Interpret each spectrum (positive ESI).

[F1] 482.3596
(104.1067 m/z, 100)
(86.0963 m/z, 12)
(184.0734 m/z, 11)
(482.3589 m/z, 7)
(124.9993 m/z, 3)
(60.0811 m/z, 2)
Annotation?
C24H52NO6P, seen as [M+H]+: LPC O-16:0. RT = 6.4 min

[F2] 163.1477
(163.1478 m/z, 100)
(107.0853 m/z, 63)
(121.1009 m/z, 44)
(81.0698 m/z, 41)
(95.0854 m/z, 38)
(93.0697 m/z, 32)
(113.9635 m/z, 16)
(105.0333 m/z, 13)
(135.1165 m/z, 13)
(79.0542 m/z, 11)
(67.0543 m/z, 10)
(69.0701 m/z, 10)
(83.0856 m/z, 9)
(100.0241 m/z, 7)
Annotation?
Ion formula C12H19+; adduct and structure open. Confidence 0.99. RT = 6.7 min

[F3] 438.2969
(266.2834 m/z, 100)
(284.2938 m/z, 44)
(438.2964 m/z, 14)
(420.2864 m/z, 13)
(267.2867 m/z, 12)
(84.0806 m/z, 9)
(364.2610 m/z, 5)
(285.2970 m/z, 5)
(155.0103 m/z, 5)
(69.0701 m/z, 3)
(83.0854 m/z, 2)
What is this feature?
Lipid LPE O-16:1 (C21H44NO6P, [M+H]+), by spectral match. Class: ether lysophosphatidylethanolamine. RT = 6.4 min

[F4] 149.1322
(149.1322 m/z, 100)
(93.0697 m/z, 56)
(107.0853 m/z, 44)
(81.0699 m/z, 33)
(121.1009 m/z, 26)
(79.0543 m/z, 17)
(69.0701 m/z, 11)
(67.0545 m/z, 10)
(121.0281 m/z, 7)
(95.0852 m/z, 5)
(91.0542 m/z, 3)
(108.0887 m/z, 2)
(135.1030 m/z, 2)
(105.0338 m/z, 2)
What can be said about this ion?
Ion formula C11H17+; adduct and structure open. Confidence 1.00. RT = 6.6 min

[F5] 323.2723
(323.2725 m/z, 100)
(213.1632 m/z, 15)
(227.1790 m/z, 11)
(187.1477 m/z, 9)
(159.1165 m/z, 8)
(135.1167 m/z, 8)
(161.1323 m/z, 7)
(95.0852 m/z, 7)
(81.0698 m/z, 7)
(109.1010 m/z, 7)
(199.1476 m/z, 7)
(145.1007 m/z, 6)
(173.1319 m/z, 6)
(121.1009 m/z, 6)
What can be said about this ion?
Ion formula C24H35+; adduct and structure open. Confidence 0.94. RT = 6.7 min

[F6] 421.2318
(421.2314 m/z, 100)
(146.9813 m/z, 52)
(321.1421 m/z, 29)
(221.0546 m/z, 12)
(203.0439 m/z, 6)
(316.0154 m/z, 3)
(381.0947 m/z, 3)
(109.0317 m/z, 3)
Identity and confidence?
Likely formula C18H39O7P ([M+Na]+, ion C18H39NaO7P+). Class: Organic phosphoric acids and derivatives. Confidence 1.00. RT = 6.5 min.
Chance of each structure for C18H39O7P [M+Na]+: 17% Tri(butoxyethyl)phosphate, CCCCOCCOP(=O)(OCCOCCCC)OCCOCCCC | 83% not listed

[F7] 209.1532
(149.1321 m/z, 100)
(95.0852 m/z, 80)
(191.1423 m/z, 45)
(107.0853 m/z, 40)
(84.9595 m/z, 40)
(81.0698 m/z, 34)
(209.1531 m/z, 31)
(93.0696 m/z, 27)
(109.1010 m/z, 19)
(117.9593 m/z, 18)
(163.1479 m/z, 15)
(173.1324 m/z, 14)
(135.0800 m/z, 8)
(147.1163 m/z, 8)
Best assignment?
Ion formula C13H21O2+; adduct and structure open. Confidence 1.00. RT = 6.7 min

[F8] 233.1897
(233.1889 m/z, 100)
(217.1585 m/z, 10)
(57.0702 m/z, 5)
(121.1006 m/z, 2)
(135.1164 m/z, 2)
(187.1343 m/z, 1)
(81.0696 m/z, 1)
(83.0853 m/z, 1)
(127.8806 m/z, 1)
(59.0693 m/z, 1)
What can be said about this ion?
Ion formula C16H25O+; adduct and structure open. Confidence 0.98. RT = 6.9 min

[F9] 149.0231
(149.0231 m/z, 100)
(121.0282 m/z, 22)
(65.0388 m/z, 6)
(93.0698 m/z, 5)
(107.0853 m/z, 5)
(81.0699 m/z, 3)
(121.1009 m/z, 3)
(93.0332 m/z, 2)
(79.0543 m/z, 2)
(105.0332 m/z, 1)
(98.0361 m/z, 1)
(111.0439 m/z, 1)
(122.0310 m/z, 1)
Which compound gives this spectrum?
Ion formula C8H5O3+; adduct and structure open. Confidence 1.00. RT = 6.7 min

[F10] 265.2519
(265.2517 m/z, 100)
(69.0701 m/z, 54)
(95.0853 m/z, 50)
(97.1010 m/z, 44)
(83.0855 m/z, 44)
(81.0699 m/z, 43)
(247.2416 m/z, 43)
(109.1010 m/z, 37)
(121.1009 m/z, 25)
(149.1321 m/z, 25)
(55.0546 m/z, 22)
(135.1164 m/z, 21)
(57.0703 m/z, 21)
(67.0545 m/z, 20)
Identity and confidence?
FA 18:1, C18H34O2, [M+H-H2O]+ (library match). Compound class: fatty acid. RT = 6.9 min

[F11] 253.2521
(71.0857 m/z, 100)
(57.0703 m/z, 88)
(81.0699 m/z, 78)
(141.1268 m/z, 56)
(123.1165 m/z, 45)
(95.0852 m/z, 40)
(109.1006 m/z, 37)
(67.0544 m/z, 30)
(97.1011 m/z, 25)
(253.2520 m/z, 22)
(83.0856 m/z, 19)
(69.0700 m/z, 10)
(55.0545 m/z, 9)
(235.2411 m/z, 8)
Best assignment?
Ion formula C17H33O+; adduct and structure open. Confidence 1.00. RT = 7.2 min

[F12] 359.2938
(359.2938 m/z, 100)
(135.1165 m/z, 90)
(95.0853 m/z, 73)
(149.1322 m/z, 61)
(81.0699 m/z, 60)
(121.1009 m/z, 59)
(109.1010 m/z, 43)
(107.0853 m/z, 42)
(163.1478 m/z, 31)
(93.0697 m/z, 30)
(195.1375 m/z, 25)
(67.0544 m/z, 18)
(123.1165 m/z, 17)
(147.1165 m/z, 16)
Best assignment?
Level 2: Lithocholic acid | C24H40O3 | [M+H-H2O]+ | C1CC2C(CCC3(C)C(C(C)CCC(=O)O)CCC23)C2(C)CCC(O)CC12. (Steroids and steroid derivatives). RT = 6.6 min

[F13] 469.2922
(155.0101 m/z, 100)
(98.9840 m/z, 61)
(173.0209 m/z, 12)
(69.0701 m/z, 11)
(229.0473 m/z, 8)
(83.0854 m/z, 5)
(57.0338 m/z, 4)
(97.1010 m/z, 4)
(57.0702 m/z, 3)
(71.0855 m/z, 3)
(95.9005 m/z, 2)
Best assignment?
[M+H]+ of LPG O-16:1, C22H45O8P. Confidence 0.92. RT = 6.6 min

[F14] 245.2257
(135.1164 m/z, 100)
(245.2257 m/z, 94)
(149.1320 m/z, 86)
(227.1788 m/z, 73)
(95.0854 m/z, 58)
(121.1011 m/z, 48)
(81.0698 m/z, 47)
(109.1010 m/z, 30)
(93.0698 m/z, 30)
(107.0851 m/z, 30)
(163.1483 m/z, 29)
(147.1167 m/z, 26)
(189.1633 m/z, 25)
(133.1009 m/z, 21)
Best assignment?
Ion formula C18H29+; adduct and structure open. Confidence 1.00. RT = 6.7 min

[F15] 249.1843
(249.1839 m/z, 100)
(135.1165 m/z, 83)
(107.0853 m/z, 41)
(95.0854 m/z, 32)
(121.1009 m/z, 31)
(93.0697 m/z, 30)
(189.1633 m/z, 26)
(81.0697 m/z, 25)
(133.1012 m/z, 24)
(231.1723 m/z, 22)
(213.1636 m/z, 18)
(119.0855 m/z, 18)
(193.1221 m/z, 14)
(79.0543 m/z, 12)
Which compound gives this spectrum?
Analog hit: FA 18:3;O | [M+H-H2O]+ | delta -28.0313 | -C2H4. Ion formula C16H25O2+. The link is tentative. RT = 6.6 min

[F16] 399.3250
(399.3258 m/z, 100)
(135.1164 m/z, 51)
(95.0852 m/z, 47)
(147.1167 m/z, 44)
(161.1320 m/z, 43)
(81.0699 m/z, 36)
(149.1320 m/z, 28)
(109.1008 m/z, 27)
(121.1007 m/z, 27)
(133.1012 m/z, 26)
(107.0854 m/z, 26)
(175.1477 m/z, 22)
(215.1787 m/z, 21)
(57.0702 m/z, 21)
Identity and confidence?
Likely formula C27H46O4 ([M+H-2H2O]+, ion C27H43O2+). Class: Steroids and steroid derivatives. Confidence 0.73. RT = 6.7 min.
Chance of each structure: 21% 3beta,7beta-Dihydroxy-5beta-cholestan-26-oic acid, CC(CCCC(C)C1CCC2C3C(O)CC4CC(O)CCC4(C)C3CCC12C)C(=O)O as [M+H-2H2O]+ | 20% 3-hydroxy-5-cholestenoic acid, CC(CCCC(C)C1CCC2C3CC=C4CC(O)CCC4(C)C3CCC12C)C(=O)O as [M+H-H2O]+ | 59% not listed

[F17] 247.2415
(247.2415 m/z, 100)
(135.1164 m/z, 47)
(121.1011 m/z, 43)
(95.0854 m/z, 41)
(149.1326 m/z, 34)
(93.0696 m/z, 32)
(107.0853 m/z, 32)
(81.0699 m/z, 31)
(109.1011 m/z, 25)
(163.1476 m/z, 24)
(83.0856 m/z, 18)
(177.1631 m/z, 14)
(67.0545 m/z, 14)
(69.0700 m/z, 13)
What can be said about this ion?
Ion formula C18H31+; adduct and structure open. Confidence 1.00. RT = 6.9 min

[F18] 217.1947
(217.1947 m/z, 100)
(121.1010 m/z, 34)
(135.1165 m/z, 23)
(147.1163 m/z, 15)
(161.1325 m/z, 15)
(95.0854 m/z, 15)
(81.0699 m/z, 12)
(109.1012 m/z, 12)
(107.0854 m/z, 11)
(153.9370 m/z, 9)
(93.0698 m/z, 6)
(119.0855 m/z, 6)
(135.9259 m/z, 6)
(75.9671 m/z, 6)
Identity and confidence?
Ion formula C16H25+; adduct and structure open. Confidence 1.00. RT = 6.8 min

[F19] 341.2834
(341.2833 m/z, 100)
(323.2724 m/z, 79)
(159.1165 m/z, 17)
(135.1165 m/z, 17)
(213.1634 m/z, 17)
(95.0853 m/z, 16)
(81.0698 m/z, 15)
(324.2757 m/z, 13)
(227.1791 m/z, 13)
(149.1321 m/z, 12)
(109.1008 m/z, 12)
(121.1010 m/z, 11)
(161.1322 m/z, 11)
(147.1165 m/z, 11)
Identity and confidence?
Likely formula C24H40O3 ([M+H-2H2O]+, ion C24H37O+). Class: Steroids and steroid derivatives. Confidence 0.80. RT = 6.6 min.
Chance of each structure: 6% CC(CCC=O)C1CCC2C3C(O)CC4CCCCC4(C)C3CC(O)C12C as [M+H-2H2O]+ | 5% CC(CCC=O)C1CCC2C3CCC4CC(=O)CCC4(C)C3CCC12C as [M+H-H2O]+ | 4% Lithocholic acid, CC(CCC(=O)O)C1CCC2C3CCC4CC(O)CCC4(C)C3CCC12C as [M+H-2H2O]+ | 3% CC(CCC=O)C1CCC2C3CC(O)C4CC(O)CCC4(C)C3CCC12C as [M+H-2H2O]+ | 82% not listed

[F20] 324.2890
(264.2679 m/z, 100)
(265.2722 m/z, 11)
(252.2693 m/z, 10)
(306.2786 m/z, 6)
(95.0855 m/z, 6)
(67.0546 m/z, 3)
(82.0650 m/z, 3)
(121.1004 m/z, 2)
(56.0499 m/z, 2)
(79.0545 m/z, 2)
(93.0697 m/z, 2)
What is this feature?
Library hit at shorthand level: Cer 18:1;O2/2:0 | C20H39NO3 | [M+H-H2O]+. RT = 6.8 min

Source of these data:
Organism or sample type: Rattus
MS platform: Q Exactive
Preparation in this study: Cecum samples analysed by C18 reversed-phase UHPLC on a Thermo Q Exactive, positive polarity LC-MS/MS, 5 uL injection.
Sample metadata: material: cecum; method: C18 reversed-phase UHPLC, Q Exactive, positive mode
Title: SEED - Rat Cecum
Tags: SEED, CMI, rat, cecum
